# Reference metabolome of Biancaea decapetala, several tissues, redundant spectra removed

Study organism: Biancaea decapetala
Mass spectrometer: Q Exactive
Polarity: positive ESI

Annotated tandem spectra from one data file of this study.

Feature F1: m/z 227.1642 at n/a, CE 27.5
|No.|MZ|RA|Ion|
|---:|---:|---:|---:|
|1|81.0706|52.8|C6H9+ (loss of C7H14O3)|
|2|93.0705|57.2|C7H9+ (loss of C6H14O3)|
|3|95.0497|100.0|C6H7O+ (loss of C7H16O2)|
|4|107.0861|54.1|C8H11+ (loss of C5H12O3)|
|5|121.1015|94.1|C9H13+ (loss of C4H10O3)|
|6|123.1171|59.8|C9H15+ (loss of C4H8O3)|
|7|133.1013|46.2|C10H13+ (loss of C3H10O3)|
|8|153.0912|43.0|C9H13O2+ (loss of C4H10O)|
|9|167.1068|96.3|C10H15O2+ (loss of C3H8O)|
|10|227.1638|70.4|C13H23O3+ precursor|
-> Likely formula C13H22O3 ([M+H]+, ion C13H23O3+).

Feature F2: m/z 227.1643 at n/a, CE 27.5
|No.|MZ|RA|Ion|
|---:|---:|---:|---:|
|1|71.0500|15.9|C4H7O+ (loss of C9H16O2)|
|2|95.0498|100.0|C6H7O+ (loss of C7H16O2)|
|3|99.0447|21.4|C5H7O2+ (loss of C8H16O)|
|4|99.0810|17.1|C6H11O+ (loss of C7H12O2)|
|5|107.0861|16.6|C8H11+ (loss of C5H12O3)|
|6|133.1014|21.4|C10H13+ (loss of C3H10O3)|
|7|153.0912|31.1|C9H13O2+ (loss of C4H10O)|
|8|171.1019|15.5|C9H15O3+ (loss of C4H8)|
|9|209.1538|21.1|C13H21O2+ (loss of H2O)|
|10|227.1640|45.5|C13H23O3+ precursor|
-> Likely formula C13H22O3 ([M+H]+, ion C13H23O3+).

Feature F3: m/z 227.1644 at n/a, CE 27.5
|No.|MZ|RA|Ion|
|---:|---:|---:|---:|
|1|71.0500|23.5|C4H7O+ (loss of C9H16O2)|
|2|93.0707|25.3|C7H9+ (loss of C6H14O3)|
|3|95.0498|100.0|C6H7O+ (loss of C7H16O2)|
|4|97.0654|24.0|C6H9O+ (loss of C7H14O2)|
|5|99.0810|37.1|C6H11O+ (loss of C7H12O2)|
|6|107.0860|25.4|C8H11+ (loss of C5H12O3)|
|7|121.1016|27.1|C9H13+ (loss of C4H10O3)|
|8|133.1016|41.0|C10H13+ (loss of C3H10O3)|
|9|153.0912|37.5|C9H13O2+ (loss of C4H10O)|
|10|227.1642|58.3|C13H23O3+ precursor|
-> Likely formula C13H22O3 ([M+H]+, ion C13H23O3+).

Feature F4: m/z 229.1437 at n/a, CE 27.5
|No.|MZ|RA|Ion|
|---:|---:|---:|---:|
|1|67.0552|38.2|C5H7+ (loss of C7H14O4)|
|2|81.0707|87.8|C6H9+ (loss of C6H12O4)|
|3|91.0550|25.9|C7H7+ (loss of C5H14O4)|
|4|95.0862|23.7|C7H11+ (loss of C5H10O4)|
|5|105.0706|32.4|C8H9+ (loss of C4H12O4)|
|6|119.0861|31.1|C9H11+ (loss of C3H10O4)|
|7|123.1171|37.3|C9H15+ (loss of C3H6O4)|
|8|147.1172|100.0|C11H15+ (loss of CH6O4)|
|9|165.1276|44.4|C11H17O+ (loss of CH2O2 + H2O)|
|10|229.1424|29.7|C12H21O4+ precursor|
-> [M+H]+ of FA 12:2;O2, C12H20O4; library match, given at the level the spectrum supports. Class: fatty acid.

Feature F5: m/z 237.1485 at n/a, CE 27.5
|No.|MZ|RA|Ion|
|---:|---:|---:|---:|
|1|55.0551|22.9|C4H7+ (loss of C10H14O3)|
|2|93.0704|34.0|C7H9+ (loss of C7H12O3)|
|3|105.0703|27.6|C8H9+ (loss of C6H12O3)|
|4|107.0860|30.2|C8H11+ (loss of C6H10O3)|
|5|119.0859|24.2|C9H11+ (loss of C5H10O3)|
|6|121.0651|28.3|C8H9O+ (loss of C6H12O2)|
|7|133.1014|28.3|C10H13+ (loss of C4H8O3)|
|8|149.0962|27.6|C10H13O+ (loss of C4H8O2)|
|9|161.0961|30.8|C11H13O+ (loss of C3H8O2)|
|10|237.1485|100.0|C14H21O3+ precursor|
-> The ion is C14H21O3+.

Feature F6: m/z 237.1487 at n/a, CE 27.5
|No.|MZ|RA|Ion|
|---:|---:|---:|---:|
|1|55.0552|22.2|C4H7+ (loss of C10H14O3)|
|2|93.0705|28.3|C7H9+ (loss of C7H12O3)|
|3|105.0704|23.7|C8H9+ (loss of C6H12O3)|
|4|107.0861|26.1|C8H11+ (loss of C6H10O3)|
|5|119.0859|26.7|C9H11+ (loss of C5H10O3)|
|6|121.0652|22.4|C8H9O+ (loss of C6H12O2)|
|7|133.1013|23.1|C10H13+ (loss of C4H8O3)|
|8|149.0964|21.7|C10H13O+ (loss of C4H8O2)|
|9|161.0963|26.7|C11H13O+ (loss of C3H8O2)|
|10|237.1487|100.0|C14H21O3+ precursor|
-> The ion is C14H21O3+.

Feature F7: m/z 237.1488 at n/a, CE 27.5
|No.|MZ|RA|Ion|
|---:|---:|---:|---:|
|1|55.0552|14.9|C4H7+ (loss of C10H14O3)|
|2|67.0552|25.1|C5H7+ (loss of C9H14O3)|
|3|95.0498|32.6|C6H7O+ (loss of C8H14O2)|
|4|105.0705|16.3|C8H9+ (loss of C6H12O3)|
|5|119.0861|19.1|C9H11+ (loss of C5H10O3)|
|6|135.0807|36.4|C9H11O+ (loss of C5H10O2)|
|7|161.0965|19.7|C11H13O+ (loss of C3H8O2)|
|8|177.1278|16.6|C12H17O+ (loss of C2H4O2)|
|9|219.1383|100.0|C14H19O2+ (loss of H2O)|
|10|237.1486|18.8|C14H21O3+ precursor|
-> Likely formula C14H20O3 ([M+H]+, ion C14H21O3+).

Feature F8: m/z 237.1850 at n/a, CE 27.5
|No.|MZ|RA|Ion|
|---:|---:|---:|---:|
|1|71.0500|26.9|C4H7O+ (loss of C11H18O)|
|2|81.0706|100.0|C6H9+ (loss of C9H16O2)|
|3|95.0860|28.4|C7H11+ (loss of C8H14O2)|
|4|99.0810|43.9|C6H11O+ (loss of C9H14O)|
|5|107.0861|31.9|C8H11+ (loss of C7H14O2)|
|6|109.1016|31.6|C8H13+ (loss of C7H12O2)|
|7|133.1013|38.2|C10H13+ (loss of C5H12O2)|
|8|151.1118|37.3|C10H15O+ (loss of C5H10O)|
|9|219.1744|32.2|C15H23O+ (loss of H2O)|
|10|237.1853|31.0|C15H25O2+ precursor|
-> The ion is C15H25O2+.

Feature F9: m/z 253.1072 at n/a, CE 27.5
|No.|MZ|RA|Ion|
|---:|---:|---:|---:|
|1|57.0708|100.0|C4H9+ (loss of C9H8O5)|
|2|85.0654|24.1|C5H9O+ (loss of C8H8O4)|
|3|123.0442|11.5|C7H7O2+ (loss of C6H10O3)|
|4|151.0391|44.8|C8H7O3+ (loss of C5H10O2)|
|5|165.0547|14.2|C9H9O3+ (loss of C4H8O2)|
|6|178.0626|14.2|C10H10O3+•|
|7|179.0343|16.7|C9H7O4+ (loss of C4H10O)|
|8|189.0912|13.6|C12H13O2+ (loss of CH2O2 + H2O)|
|9|207.1018|43.2|C12H15O3+ (loss of CH2O2)|
|10|235.0967|60.4|C13H15O4+ (loss of H2O)|
-> Likely formula C13H16O5 ([M+H]+, ion C13H17O5+).
Structure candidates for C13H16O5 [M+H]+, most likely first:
  CCC(C)C(=O)c1c(O)cc(O)cc1CC(=O)O (0.15)
  other (0.85)

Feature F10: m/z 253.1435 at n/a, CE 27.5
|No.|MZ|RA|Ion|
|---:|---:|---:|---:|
|1|93.0705|22.1|C7H9+ (loss of C7H12O4)|
|2|98.9847|96.8||
|3|105.0704|17.2|C8H9+ (loss of C6H12O4)|
|4|107.0859|20.4|C8H11+ (loss of C6H10O4)|
|5|119.0860|20.4|C9H11+ (loss of C5H10O4)|
|6|135.0806|100.0|C9H11O+ (loss of C5H10O3)|
|7|187.1116|17.8|C13H15O+ (loss of CH6O3)|
|8|205.1225|55.2|C13H17O2+ (loss of CH4O2)|
|9|223.1330|43.3|C13H19O3+ (loss of CH2O)|
|10|235.1329|19.7|C14H19O3+ (loss of H2O)|
-> Likely formula C14H20O4 ([M+H]+, ion C14H21O4+).
Structure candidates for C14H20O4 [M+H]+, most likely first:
  CC1(O)CCC23COC4CC2(C)C(=O)CC1C3O4 (0.14)
  CC12C=CC(=O)C(C)(C)C1CC(C=CCO)OO2 (0.04)
  other (0.82)

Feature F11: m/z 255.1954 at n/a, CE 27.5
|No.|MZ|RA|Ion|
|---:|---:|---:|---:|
|1|55.0187|40.3|C3H3O+|
|2|55.0551|16.1|C4H7+|
|3|81.0705|15.8|C6H9+ (loss of C9H18O3)|
|4|93.0704|20.8|C7H9+ (loss of C8H18O3)|
|5|99.0446|14.7|C5H7O2+ (loss of C10H20O)|
|6|107.0860|21.5|C8H11+ (loss of C7H16O3)|
|7|111.0446|19.7|C6H7O2+ (loss of C9H20O)|
|8|111.0808|100.0|C7H11O+ (loss of C8H16O2)|
|9|214.0856|18.5||
|10|237.1851|27.0|C15H25O2+ (loss of H2O)|
-> The ion is C15H27O3+.

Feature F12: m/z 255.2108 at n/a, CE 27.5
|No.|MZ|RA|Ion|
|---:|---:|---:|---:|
|1|95.0861|10.1|C7H11+ (loss of C12H16)|
|2|105.0703|11.6|C8H9+ (loss of C11H18)|
|3|119.0858|11.1|C9H11+ (loss of C10H16)|
|4|143.0856|13.5|C11H11+ (loss of C8H16)|
|5|157.1013|15.3|C12H13+ (loss of C7H14)|
|6|159.1170|11.0|C12H15+ (loss of C7H12)|
|7|171.1169|16.9|C13H15+ (loss of C6H12)|
|8|185.1326|12.1|C14H17+ (loss of C5H10)|
|9|199.1483|18.5|C15H19+ (loss of C4H8)|
|10|255.2107|100.0|C19H27+ precursor|
-> The ion is C19H27+.

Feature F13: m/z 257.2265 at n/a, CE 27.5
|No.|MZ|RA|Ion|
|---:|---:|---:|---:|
|1|81.0706|20.8|C6H9+ (loss of C13H20)|
|2|93.0705|15.9|C7H9+ (loss of C12H20)|
|3|95.0861|21.5|C7H11+ (loss of C12H18)|
|4|105.0704|17.2|C8H9+ (loss of C11H20)|
|5|107.0859|19.2|C8H11+ (loss of C11H18)|
|6|109.1016|15.4|C8H13+ (loss of C11H16)|
|7|119.0859|17.0|C9H11+ (loss of C10H18)|
|8|121.1014|16.3|C9H13+ (loss of C10H16)|
|9|201.1639|15.8|C15H21+ (loss of C4H8)|
|10|257.2264|100.0|C19H29+ precursor|
-> The ion is C19H29+.

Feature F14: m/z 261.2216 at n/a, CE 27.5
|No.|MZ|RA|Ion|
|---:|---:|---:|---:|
|1|67.0551|29.1|C5H7+ (loss of C13H22O)|
|2|79.0550|39.7|C6H7+ (loss of C12H22O)|
|3|81.0706|32.7|C6H9+ (loss of C12H20O)|
|4|93.0705|50.5|C7H9+ (loss of C11H20O)|
|5|95.0861|26.3|C7H11+ (loss of C11H18O)|
|6|107.0860|36.0|C8H11+ (loss of C10H18O)|
|7|121.1015|33.0|C9H13+ (loss of C9H16O)|
|8|135.1170|25.0|C10H15+ (loss of C8H14O)|
|9|243.2110|25.9|C18H27+ (loss of H2O)|
|10|261.2215|100.0|C18H29O+ precursor|
-> The ion is C18H29O+.

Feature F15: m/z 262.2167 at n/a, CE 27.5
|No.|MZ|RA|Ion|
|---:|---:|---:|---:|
|1|70.0659|13.1|C4H8N+ (loss of C13H20O)|
|2|93.0704|17.8|C7H9+ (loss of C10H19NO)|
|3|95.0861|17.0|C7H11+ (loss of C10H17NO)|
|4|105.0703|26.8|C8H9+ (loss of C9H19NO)|
|5|107.0860|12.2|C8H11+ (loss of C9H17NO)|
|6|109.1016|15.7|C8H13+ (loss of C9H15NO)|
|7|119.0859|24.8|C9H11+ (loss of C8H17NO)|
|8|147.1168|15.8|C11H15+ (loss of C6H13NO)|
|9|161.1326|12.6|C12H17+ (loss of C5H11NO)|
|10|262.2165|100.0|C17H28NO+ precursor|
-> The ion is C17H28NO+.

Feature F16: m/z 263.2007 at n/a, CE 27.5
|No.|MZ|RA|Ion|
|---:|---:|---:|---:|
|1|81.0707|13.7|C6H9+ (loss of C11H18O2)|
|2|95.0861|28.7|C7H11+ (loss of C10H16O2)|
|3|105.0704|46.2|C8H9+ (loss of C9H18O2)|
|4|107.0861|16.0|C8H11+ (loss of C9H16O2)|
|5|109.1016|29.5|C8H13+ (loss of C9H14O2)|
|6|119.0858|30.5|C9H11+ (loss of C8H16O2)|
|7|133.1015|25.0|C10H13+ (loss of C7H14O2)|
|8|147.1170|41.3|C11H15+ (loss of C6H12O2)|
|9|161.1326|14.8|C12H17+ (loss of C5H10O2)|
|10|203.1797|100.0|C15H23+ (loss of C2H4O2)|
-> The ion is C17H27O2+. Class: Prenol lipids.

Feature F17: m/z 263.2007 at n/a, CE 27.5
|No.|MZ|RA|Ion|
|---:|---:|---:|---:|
|1|91.0549|17.0|C7H7+ (loss of C10H20O2)|
|2|95.0861|33.2|C7H11+ (loss of C10H16O2)|
|3|105.0704|51.4|C8H9+ (loss of C9H18O2)|
|4|107.0861|16.9|C8H11+ (loss of C9H16O2)|
|5|109.1016|28.9|C8H13+ (loss of C9H14O2)|
|6|119.0859|38.4|C9H11+ (loss of C8H16O2)|
|7|133.1014|24.9|C10H13+ (loss of C7H14O2)|
|8|147.1170|51.4|C11H15+ (loss of C6H12O2)|
|9|161.1326|16.9|C12H17+ (loss of C5H10O2)|
|10|203.1797|100.0|C15H23+ (loss of C2H4O2)|
-> The ion is C17H27O2+. Class: Prenol lipids.

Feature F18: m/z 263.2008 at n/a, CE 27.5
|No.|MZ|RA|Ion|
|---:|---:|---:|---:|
|1|81.0706|59.8|C6H9+ (loss of C11H18O2)|
|2|95.0862|47.7|C7H11+ (loss of C10H16O2)|
|3|98.9759|40.3||
|4|105.0704|85.3|C8H9+ (loss of C9H18O2)|
|5|107.0860|32.9|C8H11+ (loss of C9H16O2)|
|6|119.0859|100.0|C9H11+ (loss of C8H16O2)|
|7|121.1015|29.3|C9H13+ (loss of C8H14O2)|
|8|133.1013|34.8|C10H13+ (loss of C7H14O2)|
|9|147.1170|79.9|C11H15+ (loss of C6H12O2)|
|10|203.1797|75.8|C15H23+ (loss of C2H4O2)|
-> The ion is C17H27O2+. Class: Prenol lipids.

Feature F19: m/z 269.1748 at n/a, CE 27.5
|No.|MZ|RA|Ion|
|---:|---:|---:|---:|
|1|57.0344|40.5|C3H5O+|
|2|67.0551|79.2|C5H7+|
|3|69.0707|35.8|C5H9+|
|4|79.0549|46.6|C6H7+ (loss of C9H18O4)|
|5|81.0705|100.0|C6H9+ (loss of C9H16O4)|
|6|93.0704|79.4|C7H9+ (loss of C8H16O4)|
|7|107.0860|40.4|C8H11+ (loss of C7H14O4)|
|8|121.1014|27.4|C9H13+ (loss of C6H12O4)|
|9|149.1326|58.5|C11H17+ (loss of C4H8O4)|
|10|269.1747|81.2|C15H25O4+ precursor|
-> The ion is C15H25O4+.

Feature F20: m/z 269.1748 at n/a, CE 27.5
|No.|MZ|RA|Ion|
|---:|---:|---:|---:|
|1|57.0344|43.0|C3H5O+|
|2|67.0551|82.9|C5H7+|
|3|69.0707|36.6|C5H9+|
|4|79.0549|53.0|C6H7+ (loss of C9H18O4)|
|5|81.0706|100.0|C6H9+ (loss of C9H16O4)|
|6|93.0704|87.9|C7H9+ (loss of C8H16O4)|
|7|95.0861|31.7|C7H11+ (loss of C8H14O4)|
|8|107.0860|45.4|C8H11+ (loss of C7H14O4)|
|9|149.1326|67.9|C11H17+ (loss of C4H8O4)|
|10|269.1747|82.4|C15H25O4+ precursor|
-> The ion is C15H25O4+.

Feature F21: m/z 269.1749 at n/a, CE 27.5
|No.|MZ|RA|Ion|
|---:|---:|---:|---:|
|1|57.0344|37.7|C3H5O+|
|2|67.0551|86.9|C5H7+|
|3|69.0707|32.0|C5H9+|
|4|79.0550|44.2|C6H7+ (loss of C9H18O4)|
|5|81.0706|100.0|C6H9+ (loss of C9H16O4)|
|6|93.0705|77.5|C7H9+ (loss of C8H16O4)|
|7|95.0862|27.7|C7H11+ (loss of C8H14O4)|
|8|107.0860|43.5|C8H11+ (loss of C7H14O4)|
|9|149.1328|61.7|C11H17+ (loss of C4H8O4)|
|10|269.1749|81.6|C15H25O4+ precursor|
-> The ion is C15H25O4+.

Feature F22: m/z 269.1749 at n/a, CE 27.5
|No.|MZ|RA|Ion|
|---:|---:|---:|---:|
|1|57.0344|32.0|C3H5O+|
|2|67.0551|70.1|C5H7+|
|3|69.0707|32.3|C5H9+|
|4|79.0550|45.9|C6H7+ (loss of C9H18O4)|
|5|81.0706|100.0|C6H9+ (loss of C9H16O4)|
|6|93.0705|73.5|C7H9+ (loss of C8H16O4)|
|7|95.0861|29.2|C7H11+ (loss of C8H14O4)|
|8|107.0861|32.5|C8H11+ (loss of C7H14O4)|
|9|149.1327|56.0|C11H17+ (loss of C4H8O4)|
|10|269.1748|66.2|C15H25O4+ precursor|
-> The ion is C15H25O4+.

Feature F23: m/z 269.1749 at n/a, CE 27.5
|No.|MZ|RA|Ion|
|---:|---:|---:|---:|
|1|57.0344|44.3|C3H5O+|
|2|67.0551|70.7|C5H7+|
|3|69.0708|32.9|C5H9+|
|4|79.0550|41.5|C6H7+ (loss of C9H18O4)|
|5|81.0706|100.0|C6H9+ (loss of C9H16O4)|
|6|93.0705|75.0|C7H9+ (loss of C8H16O4)|
|7|107.0860|38.1|C8H11+ (loss of C7H14O4)|
|8|121.1015|27.6|C9H13+ (loss of C6H12O4)|
|9|149.1327|56.8|C11H17+ (loss of C4H8O4)|
|10|269.1744|69.7|C15H25O4+ precursor|
-> The ion is C15H25O4+.

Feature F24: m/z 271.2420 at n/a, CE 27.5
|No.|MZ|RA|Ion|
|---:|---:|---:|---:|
|1|81.0706|54.6|C6H9+ (loss of C14H22)|
|2|93.0705|30.4|C7H9+ (loss of C13H22)|
|3|95.0861|40.8|C7H11+ (loss of C13H20)|
|4|105.0703|33.1|C8H9+ (loss of C12H22)|
|5|107.0860|40.4|C8H11+ (loss of C12H20)|
|6|109.1015|34.6|C8H13+ (loss of C12H18)|
|7|119.0859|35.8|C9H11+ (loss of C11H20)|
|8|121.0651|46.5||
|9|145.1012|34.0|C11H13+ (loss of C9H18)|
|10|271.2420|100.0|C20H31+ precursor|
-> The ion is C20H31+.

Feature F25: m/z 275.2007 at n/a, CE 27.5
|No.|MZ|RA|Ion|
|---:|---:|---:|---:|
|1|67.0551|25.7|C5H7+|
|2|79.0550|36.6|C6H7+ (loss of C12H20O2)|
|3|91.0548|30.5|C7H7+ (loss of C11H20O2)|
|4|105.0704|40.7|C8H9+ (loss of C10H18O2)|
|5|107.0497|24.3|C7H7O+ (loss of C11H20O)|
|6|107.0860|24.7|C8H11+ (loss of C10H16O2)|
|7|119.0858|23.9|C9H11+ (loss of C9H16O2)|
|8|133.1013|26.1|C10H13+ (loss of C8H14O2)|
|9|149.0963|44.6|C10H13O+ (loss of C8H14O)|
|10|275.2007|100.0|C18H27O2+ precursor|
-> The ion is C18H27O2+. Class: Fatty Acyls.

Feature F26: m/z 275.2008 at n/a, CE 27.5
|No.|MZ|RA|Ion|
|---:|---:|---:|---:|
|1|67.0551|17.6|C5H7+|
|2|79.0550|19.9|C6H7+ (loss of C12H20O2)|
|3|81.0706|26.5|C6H9+ (loss of C12H18O2)|
|4|91.0549|32.7|C7H7+ (loss of C11H20O2)|
|5|93.0705|21.3|C7H9+ (loss of C11H18O2)|
|6|105.0704|45.7|C8H9+ (loss of C10H18O2)|
|7|119.0859|34.3|C9H11+ (loss of C9H16O2)|
|8|131.0857|17.5|C10H11+ (loss of C8H16O2)|
|9|133.1014|31.6|C10H13+ (loss of C8H14O2)|
|10|275.2008|100.0|C18H27O2+ precursor|
-> The ion is C18H27O2+. Class: Fatty Acyls.

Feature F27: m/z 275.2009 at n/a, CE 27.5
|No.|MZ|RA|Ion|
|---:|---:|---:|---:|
|1|67.0551|17.7|C5H7+|
|2|79.0551|19.2|C6H7+ (loss of C12H20O2)|
|3|81.0707|24.7|C6H9+ (loss of C12H18O2)|
|4|91.0549|31.8|C7H7+ (loss of C11H20O2)|
|5|93.0706|18.6|C7H9+ (loss of C11H18O2)|
|6|105.0705|47.3|C8H9+ (loss of C10H18O2)|
|7|107.0861|14.6|C8H11+ (loss of C10H16O2)|
|8|119.0860|31.7|C9H11+ (loss of C9H16O2)|
|9|133.1015|38.5|C10H13+ (loss of C8H14O2)|
|10|275.2010|100.0|C18H27O2+ precursor|
-> The ion is C18H27O2+. Class: Fatty Acyls.

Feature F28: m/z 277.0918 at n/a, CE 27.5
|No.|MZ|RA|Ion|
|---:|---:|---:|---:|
|1|69.0343|46.7|C4H5O+|
|2|81.0342|25.8|C5H5O+ (loss of C6H12O7)|
|3|85.0291|100.0|C4H5O2+ (loss of C7H12O6)|
|4|87.0447|41.4|C4H7O2+ (loss of C7H10O6)|
|5|97.0289|28.0|C5H5O2+ (loss of C6H12O6)|
|6|107.0496|15.2|C7H7O+ (loss of C4H10O7)|
|7|109.0288|15.2|C6H5O2+ (loss of C5H12O6)|
|8|115.0393|98.1|C5H7O3+ (loss of C6H10O5)|
|9|127.0393|58.5|C6H7O3+ (loss of C5H10O5)|
|10|145.0497|27.9|C6H9O4+ (loss of C5H8O4)|
-> The ion is C11H17O8+.

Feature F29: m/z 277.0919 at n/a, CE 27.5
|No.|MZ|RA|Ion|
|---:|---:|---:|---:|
|1|69.0343|44.5|C4H5O+|
|2|81.0342|28.9|C5H5O+ (loss of C6H12O7)|
|3|85.0291|100.0|C4H5O2+ (loss of C7H12O6)|
|4|87.0447|38.3|C4H7O2+ (loss of C7H10O6)|
|5|97.0290|28.6|C5H5O2+ (loss of C6H12O6)|
|6|109.0289|18.9|C6H5O2+ (loss of C5H12O6)|
|7|115.0393|91.5|C5H7O3+ (loss of C6H10O5)|
|8|127.0392|55.1|C6H7O3+ (loss of C5H10O5)|
|9|145.0497|29.6|C6H9O4+ (loss of C5H8O4)|
|10|259.1115|27.1||
-> The ion is C11H17O8+.

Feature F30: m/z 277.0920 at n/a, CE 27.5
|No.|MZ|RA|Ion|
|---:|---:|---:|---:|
|1|69.0344|56.0|C4H5O+|
|2|81.0343|34.3|C5H5O+ (loss of C6H12O7)|
|3|85.0291|100.0|C4H5O2+ (loss of C7H12O6)|
|4|87.0448|33.8|C4H7O2+ (loss of C7H10O6)|
|5|95.0862|15.3|C7H11+ (loss of C4H6O8)|
|6|97.0290|29.0|C5H5O2+ (loss of C6H12O6)|
|7|109.0289|17.8|C6H5O2+ (loss of C5H12O6)|
|8|115.0394|73.5|C5H7O3+ (loss of C6H10O5)|
|9|127.0394|72.2|C6H7O3+ (loss of C5H10O5)|
|10|145.0498|33.3|C6H9O4+ (loss of C5H8O4)|
-> The ion is C11H17O8+.

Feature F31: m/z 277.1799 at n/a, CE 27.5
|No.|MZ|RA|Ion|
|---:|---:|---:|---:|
|1|93.0705|20.4|C7H9+ (loss of C10H16O3)|
|2|105.0704|25.9|C8H9+ (loss of C9H16O3)|
|3|107.0859|21.1|C8H11+ (loss of C9H14O3)|
|4|121.0651|33.3|C8H9O+ (loss of C9H16O2)|
|5|133.1014|22.4|C10H13+ (loss of C7H12O3)|
|6|135.0806|28.0|C9H11O+ (loss of C8H14O2)|
|7|147.0805|16.9|C10H11O+ (loss of C7H14O2)|
|8|161.0963|100.0|C11H13O+ (loss of C6H12O2)|
|9|175.1119|18.4|C12H15O+ (loss of C5H10O2)|
|10|217.1588|25.6|C15H21O+ (loss of C2H4O2)|
-> The ion is C17H25O3+.

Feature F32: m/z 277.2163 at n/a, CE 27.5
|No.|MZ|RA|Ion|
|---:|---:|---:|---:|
|1|67.0551|33.2|C5H7+|
|2|79.0550|68.6|C6H7+ (loss of C12H22O2)|
|3|81.0706|33.5|C6H9+ (loss of C12H20O2)|
|4|91.0548|24.7|C7H7+ (loss of C11H22O2)|
|5|93.0705|100.0|C7H9+ (loss of C11H20O2)|
|6|95.0861|24.9|C7H11+ (loss of C11H18O2)|
|7|107.0860|48.5|C8H11+ (loss of C10H18O2)|
|8|121.1015|41.6|C9H13+ (loss of C9H16O2)|
|9|135.1169|59.0|C10H15+ (loss of C8H14O2)|
|10|277.2164|85.3|C18H29O2+ precursor|
-> The ion is C18H29O2+. Class: Fatty Acyls.

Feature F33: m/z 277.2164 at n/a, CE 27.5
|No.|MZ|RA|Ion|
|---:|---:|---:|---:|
|1|67.0551|31.4|C5H7+|
|2|79.0550|77.0|C6H7+ (loss of C12H22O2)|
|3|81.0706|31.4|C6H9+ (loss of C12H20O2)|
|4|91.0549|29.1|C7H7+ (loss of C11H22O2)|
|5|93.0705|100.0|C7H9+ (loss of C11H20O2)|
|6|95.0861|24.9|C7H11+ (loss of C11H18O2)|
|7|107.0860|46.6|C8H11+ (loss of C10H18O2)|
|8|121.1015|48.5|C9H13+ (loss of C9H16O2)|
|9|135.1170|51.0|C10H15+ (loss of C8H14O2)|
|10|277.2164|66.8|C18H29O2+ precursor|
-> The ion is C18H29O2+.

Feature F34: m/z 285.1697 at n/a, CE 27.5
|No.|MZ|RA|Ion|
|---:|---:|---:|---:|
|1|57.0344|21.7|C3H5O+|
|2|67.0551|30.5|C5H7+|
|3|81.0706|100.0|C6H9+|
|4|91.0548|23.5|C7H7+ (loss of C8H18O5)|
|5|105.0704|37.6|C8H9+ (loss of C7H16O5)|
|6|119.0859|28.0|C9H11+ (loss of C6H14O5)|
|7|123.1171|28.8|C9H15+ (loss of C6H10O5)|
|8|147.1169|74.8|C11H15+ (loss of C4H10O5)|
|9|165.1276|43.2|C11H17O+ (loss of C4H8O4)|
|10|285.1698|72.3|C15H25O5+ precursor|
-> The ion is C15H25O5+.

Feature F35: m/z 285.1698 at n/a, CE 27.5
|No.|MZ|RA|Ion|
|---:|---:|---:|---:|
|1|67.0551|34.3|C5H7+|
|2|69.0707|24.0|C5H9+|
|3|81.0706|100.0|C6H9+|
|4|91.0549|21.9|C7H7+ (loss of C8H18O5)|
|5|105.0704|39.3|C8H9+ (loss of C7H16O5)|
|6|119.0859|29.3|C9H11+ (loss of C6H14O5)|
|7|123.1172|36.0|C9H15+ (loss of C6H10O5)|
|8|147.1169|86.8|C11H15+ (loss of C4H10O5)|
|9|165.1277|46.7|C11H17O+ (loss of C4H8O4)|
|10|285.1699|83.9|C15H25O5+ precursor|
-> The ion is C15H25O5+.

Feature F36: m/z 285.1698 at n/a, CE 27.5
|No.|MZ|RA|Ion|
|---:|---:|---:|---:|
|1|67.0551|36.0|C5H7+|
|2|81.0343|38.6|C5H5O+|
|3|81.0706|100.0|C6H9+|
|4|91.0549|29.6|C7H7+ (loss of C8H18O5)|
|5|105.0704|36.8|C8H9+ (loss of C7H16O5)|
|6|119.0859|30.4|C9H11+ (loss of C6H14O5)|
|7|123.1172|32.5|C9H15+ (loss of C6H10O5)|
|8|147.1170|75.2|C11H15+ (loss of C4H10O5)|
|9|165.1276|44.4|C11H17O+ (loss of C4H8O4)|
|10|285.1700|77.1|C15H25O5+ precursor|
-> The ion is C15H25O5+.

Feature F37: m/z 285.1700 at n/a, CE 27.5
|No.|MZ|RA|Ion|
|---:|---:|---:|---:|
|1|57.0345|23.3|C3H5O+|
|2|67.0551|34.7|C5H7+|
|3|81.0707|100.0|C6H9+|
|4|91.0549|28.8|C7H7+ (loss of C8H18O5)|
|5|105.0704|37.2|C8H9+ (loss of C7H16O5)|
|6|119.0860|29.8|C9H11+ (loss of C6H14O5)|
|7|123.1172|32.6|C9H15+ (loss of C6H10O5)|
|8|147.1171|80.1|C11H15+ (loss of C4H10O5)|
|9|165.1278|47.6|C11H17O+ (loss of C4H8O4)|
|10|285.1699|80.5|C15H25O5+ precursor|
-> The ion is C15H25O5+.

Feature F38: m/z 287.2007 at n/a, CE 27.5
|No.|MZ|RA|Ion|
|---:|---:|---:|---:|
|1|79.0550|40.1|C6H7+|
|2|81.0706|100.0|C6H9+|
|3|93.0705|52.3|C7H9+ (loss of C12H18O2)|
|4|105.0704|20.5|C8H9+ (loss of C11H18O2)|
|5|107.0860|87.6|C8H11+ (loss of C11H16O2)|
|6|109.0652|29.9|C7H9O+ (loss of C12H18O)|
|7|121.1015|30.3|C9H13+ (loss of C10H14O2)|
|8|137.0599|61.3|C8H9O2+ (loss of C11H18)|
|9|149.1327|64.2|C11H17+ (loss of C8H10O2)|
|10|287.2008|24.2|C19H27O2+ precursor|
-> The ion is C19H27O2+.
Structure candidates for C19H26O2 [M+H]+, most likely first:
  C=CC1(C)CCC2(C)C(CCC3(C)C(=O)C(=O)C=CC32)C1 (0.06)
  CC12CCC3C(CCC4CCCCC43C)C1=CC(=O)C2=O (0.05)
  CC12CCCC1C1CCC3=CC(=O)CC(=O)C3(C)C1CC2 (0.04)
  CC12CCCC1C1CCC3=CCC(=O)C(=O)C3(C)C1CC2 (0.04)
  other (0.81)
